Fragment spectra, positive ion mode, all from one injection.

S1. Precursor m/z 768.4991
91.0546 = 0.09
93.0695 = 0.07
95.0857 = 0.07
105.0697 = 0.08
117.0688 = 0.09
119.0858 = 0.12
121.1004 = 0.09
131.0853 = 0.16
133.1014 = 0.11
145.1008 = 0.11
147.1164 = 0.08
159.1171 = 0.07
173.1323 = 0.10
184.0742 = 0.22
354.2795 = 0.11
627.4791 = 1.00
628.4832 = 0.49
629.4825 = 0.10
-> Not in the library, but it fragments like PE 42:10 offset by -44.0262 = -C2H4O. (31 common, 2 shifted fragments) Ion C45H71NO7P+, neutral C45H70NO7P. The link is tentative. Elutes at 575 s.
Peaks: 91.0546: C7H7+; 93.0695: C7H9+; 95.0857: C7H11+; 105.0697: C8H9+; 117.0688: C9H9+; 119.0858: C9H11+; 121.1004: C9H13+; 131.0853: C10H11+; 133.1014: C10H13+; 145.1008: C11H13+; 147.1164: C11H15+; 159.1171: C12H15+; 173.1323: C13H17+; 354.2795: C24H36NO+; 627.4791: C43H63O3+

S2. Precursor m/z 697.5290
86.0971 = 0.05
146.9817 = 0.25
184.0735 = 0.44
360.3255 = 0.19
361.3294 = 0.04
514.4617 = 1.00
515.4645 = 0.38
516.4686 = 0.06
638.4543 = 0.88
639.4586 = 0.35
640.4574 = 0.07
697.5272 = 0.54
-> Ion C37H75N2NaO6P+, likely [M+Na]+ of C37H75N2O6P; structure open. Class: Sphingolipids. Estimated probability 0.98. Elutes at 584 s.
Peaks: 86.0971: C5H12N+; 146.9817: C2H5NaO4P+; 638.4543: C34H66NNaO6P+ (loss of C3H9N); 697.5272: precursor

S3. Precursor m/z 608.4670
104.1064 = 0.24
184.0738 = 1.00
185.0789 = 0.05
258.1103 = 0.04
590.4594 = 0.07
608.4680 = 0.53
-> [M+H]+ of LPC 24:0, C32H66NO7P (rule-based lipid annotation). Elutes at 600 s.
Peaks: 104.1064: C5H14NO+; 184.0738: C5H15NO4P+; 258.1103: C8H21NO6P+; 608.4680: precursor

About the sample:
Source given for the study: food metagenome
MS platform: maXis
Material: silversides 12
Method: dilution 1x
Title: GFOP - subsets - Qemistree
